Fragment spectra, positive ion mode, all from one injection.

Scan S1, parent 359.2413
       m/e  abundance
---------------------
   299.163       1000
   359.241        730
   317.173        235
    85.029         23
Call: No annotation. RT 828 s.

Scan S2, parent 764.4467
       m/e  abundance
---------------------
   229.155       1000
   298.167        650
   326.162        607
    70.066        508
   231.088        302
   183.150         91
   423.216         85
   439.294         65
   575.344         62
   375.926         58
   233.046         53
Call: No confident match or formula. RT 895 s.

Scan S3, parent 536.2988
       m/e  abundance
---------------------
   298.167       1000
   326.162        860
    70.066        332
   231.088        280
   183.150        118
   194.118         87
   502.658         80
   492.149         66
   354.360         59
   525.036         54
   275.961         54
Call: Unknown. RT 897 s.

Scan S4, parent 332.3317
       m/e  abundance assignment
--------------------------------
   332.332       1000 C23H42N+ (precursor)
    91.055        323    C7H7+
   240.269        257 C16H34N+ (loss of C7H8)
    58.066        154   C3H8N+
   122.082         25
   134.994         21
    74.061         18
    61.913         18
    57.071         18    C4H9+
   119.086         18   C9H11+
   270.853         17
   115.981         16
   100.089         15
    96.926         15
    76.960         14
    54.051         14
    54.912         14
Call: Benzyl-dimethyl-tetradecylammonium, CCCCCCCCCCCCCC[N+](C)(C)Cc1ccccc1 or a close isomer (C23H42N, [M]+). Likely class: Benzene and substituted derivatives. RT 913 s.
Chance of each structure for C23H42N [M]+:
  0.93 Benzyl-dimethyl-tetradecylammonium, CCCCCCCCCCCCCC[N+](C)(C)Cc1ccccc1
  0.07 other

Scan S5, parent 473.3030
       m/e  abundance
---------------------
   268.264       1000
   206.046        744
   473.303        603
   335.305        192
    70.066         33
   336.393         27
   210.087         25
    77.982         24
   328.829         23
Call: Unknown. RT 923 s.

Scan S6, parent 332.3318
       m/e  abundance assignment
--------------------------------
   332.332       1000 C23H42N+ (precursor)
    91.055        394    C7H7+
   240.269        221 C16H34N+ (loss of C7H8)
    58.066        132   C3H8N+
   136.113         14
   284.296         13
   119.086         13
Call: Benzyl-dimethyl-tetradecylammonium, CCCCCCCCCCCCCC[N+](C)(C)Cc1ccccc1 or a close isomer (C23H42N, [M]+). Likely class: Benzene and substituted derivatives. RT 933 s.
Chance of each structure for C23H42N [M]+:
  0.96 Benzyl-dimethyl-tetradecylammonium, CCCCCCCCCCCCCC[N+](C)(C)Cc1ccccc1
  0.04 other

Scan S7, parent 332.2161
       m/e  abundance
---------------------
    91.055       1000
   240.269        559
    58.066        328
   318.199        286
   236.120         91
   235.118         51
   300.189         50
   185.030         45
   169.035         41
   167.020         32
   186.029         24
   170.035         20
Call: Not annotated. RT 946 s.

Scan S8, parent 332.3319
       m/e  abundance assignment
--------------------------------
   332.332       1000 C23H42N+ (precursor)
    91.055        493    C7H7+
   240.269        227 C16H34N+ (loss of C7H8)
    58.066        165   C3H8N+
   318.198         15
Call: Benzyl-dimethyl-tetradecylammonium, CCCCCCCCCCCCCC[N+](C)(C)Cc1ccccc1 or a close isomer (C23H42N, [M]+). Likely class: Benzene and substituted derivatives. RT 953 s.
Chance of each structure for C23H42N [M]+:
  0.97 Benzyl-dimethyl-tetradecylammonium, CCCCCCCCCCCCCC[N+](C)(C)Cc1ccccc1
  0.03 other

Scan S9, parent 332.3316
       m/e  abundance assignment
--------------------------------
   332.332       1000 C23H42N+ (precursor)
    91.055        407    C7H7+
   240.269        257 C16H34N+ (loss of C7H8)
    58.066        155   C3H8N+
Call: Benzyl-dimethyl-tetradecylammonium, CCCCCCCCCCCCCC[N+](C)(C)Cc1ccccc1 or a close isomer (C23H42N, [M]+). Likely class: Benzene and substituted derivatives. RT 974 s.
Chance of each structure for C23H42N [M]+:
  0.97 Benzyl-dimethyl-tetradecylammonium, CCCCCCCCCCCCCC[N+](C)(C)Cc1ccccc1
  0.03 other

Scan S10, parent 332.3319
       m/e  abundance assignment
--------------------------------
   332.332       1000 C23H42N+ (precursor)
    91.055        369    C7H7+
   240.269        209 C16H34N+ (loss of C7H8)
    58.066        125   C3H8N+
Call: Benzyl-dimethyl-tetradecylammonium, CCCCCCCCCCCCCC[N+](C)(C)Cc1ccccc1 or a close isomer (C23H42N, [M]+). Likely class: Benzene and substituted derivatives. RT 994 s.
Chance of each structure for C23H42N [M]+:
  0.97 Benzyl-dimethyl-tetradecylammonium, CCCCCCCCCCCCCC[N+](C)(C)Cc1ccccc1
  0.03 other

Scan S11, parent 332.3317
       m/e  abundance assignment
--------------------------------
   332.332       1000 C23H42N+ (precursor)
    91.055        356    C7H7+
   240.269        217 C16H34N+ (loss of C7H8)
    58.066        137   C3H8N+
    57.071         22    C4H9+
   314.279         17
    71.086          8
Call: Benzyl-dimethyl-tetradecylammonium, CCCCCCCCCCCCCC[N+](C)(C)Cc1ccccc1 or a close isomer (C23H42N, [M]+). Likely class: Benzene and substituted derivatives. RT 1015 s.
Chance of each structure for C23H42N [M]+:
  0.96 Benzyl-dimethyl-tetradecylammonium, CCCCCCCCCCCCCC[N+](C)(C)Cc1ccccc1
  0.04 other

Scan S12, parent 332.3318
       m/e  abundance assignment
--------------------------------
   332.332       1000 C23H42N+ (precursor)
    91.055        287    C7H7+
   240.269        177 C16H34N+ (loss of C7H8)
    58.066        117   C3H8N+
Call: Benzyl-dimethyl-tetradecylammonium, CCCCCCCCCCCCCC[N+](C)(C)Cc1ccccc1 or a close isomer (C23H42N, [M]+). Likely class: Benzene and substituted derivatives. RT 1035 s.
Chance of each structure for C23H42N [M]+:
  0.97 Benzyl-dimethyl-tetradecylammonium, CCCCCCCCCCCCCC[N+](C)(C)Cc1ccccc1
  0.03 other

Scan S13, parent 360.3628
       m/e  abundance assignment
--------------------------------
   360.363       1000 C25H46N+ (precursor)
    91.055        411    C7H7+
   268.301        230 C18H38N+ (loss of C7H8)
    58.066        161   C3H8N+
Call: Cetalkonium, CCCCCCCCCCCCCCCC[N+](C)(C)Cc1ccccc1 or a close isomer (C25H46N, [M]+). Likely class: Benzene and substituted derivatives. RT 1049 s.
Chance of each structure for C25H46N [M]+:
  0.97 Cetalkonium, CCCCCCCCCCCCCCCC[N+](C)(C)Cc1ccccc1
  0.03 other

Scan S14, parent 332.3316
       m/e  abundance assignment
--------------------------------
   332.332       1000 C23H42N+ (precursor)
    91.055        314    C7H7+
   240.269        216 C16H34N+ (loss of C7H8)
    58.066        104   C3H8N+
   245.106         12
   236.013         11
   323.182         11
   191.836         10
   237.141         10
    97.072         10
   276.837         10
   171.173          9
   160.998          9
   128.853          8
    57.079          8
    53.939          7
Call: Benzyl-dimethyl-tetradecylammonium, CCCCCCCCCCCCCC[N+](C)(C)Cc1ccccc1 or a close isomer (C23H42N, [M]+). Likely class: Benzene and substituted derivatives. RT 1055 s.
Chance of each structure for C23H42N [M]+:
  0.95 Benzyl-dimethyl-tetradecylammonium, CCCCCCCCCCCCCC[N+](C)(C)Cc1ccccc1
  0.05 other

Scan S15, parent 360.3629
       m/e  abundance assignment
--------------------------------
   360.363       1000 C25H46N+ (precursor)
    91.055        732    C7H7+
   268.301        400 C18H38N+ (loss of C7H8)
    58.066        307   C3H8N+
Call: Cetalkonium, CCCCCCCCCCCCCCCC[N+](C)(C)Cc1ccccc1 or a close isomer (C25H46N, [M]+). Likely class: Benzene and substituted derivatives. RT 1069 s.
Chance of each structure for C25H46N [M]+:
  0.97 Cetalkonium, CCCCCCCCCCCCCCCC[N+](C)(C)Cc1ccccc1
  0.03 other

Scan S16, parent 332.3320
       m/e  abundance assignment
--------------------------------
   332.332       1000 C23H42N+ (precursor)
    91.055        338    C7H7+
   240.269        233 C16H34N+ (loss of C7H8)
    58.066        118   C3H8N+
Call: Benzyl-dimethyl-tetradecylammonium, CCCCCCCCCCCCCC[N+](C)(C)Cc1ccccc1 or a close isomer (C23H42N, [M]+). Likely class: Benzene and substituted derivatives. RT 1075 s.
Chance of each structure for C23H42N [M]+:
  0.97 Benzyl-dimethyl-tetradecylammonium, CCCCCCCCCCCCCC[N+](C)(C)Cc1ccccc1
  0.03 other

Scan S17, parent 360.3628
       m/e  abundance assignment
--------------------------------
   360.363       1000 C25H46N+ (precursor)
    91.055        449    C7H7+
   268.301        256 C18H38N+ (loss of C7H8)
    58.066        214   C3H8N+
    70.066         11
Call: Cetalkonium, CCCCCCCCCCCCCCCC[N+](C)(C)Cc1ccccc1 or a close isomer (C25H46N, [M]+). Likely class: Benzene and substituted derivatives. RT 1090 s.
Chance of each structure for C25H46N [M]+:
  0.97 Cetalkonium, CCCCCCCCCCCCCCCC[N+](C)(C)Cc1ccccc1
  0.03 other

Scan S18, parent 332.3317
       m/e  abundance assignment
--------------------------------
   332.332       1000 C23H42N+ (precursor)
    91.055        338    C7H7+
   240.269        194 C16H34N+ (loss of C7H8)
    58.066        113   C3H8N+
Call: Benzyl-dimethyl-tetradecylammonium, CCCCCCCCCCCCCC[N+](C)(C)Cc1ccccc1 or a close isomer (C23H42N, [M]+). Likely class: Benzene and substituted derivatives. RT 1096 s.
Chance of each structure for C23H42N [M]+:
  0.97 Benzyl-dimethyl-tetradecylammonium, CCCCCCCCCCCCCC[N+](C)(C)Cc1ccccc1
  0.03 other

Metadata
Organism: Erwinia endophytica
MS platform: Q Exactive
Preparation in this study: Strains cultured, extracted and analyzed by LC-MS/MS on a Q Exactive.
Strain: BSTT30
Data set: Tiny Earth JGI strains Batch 1
MassIVE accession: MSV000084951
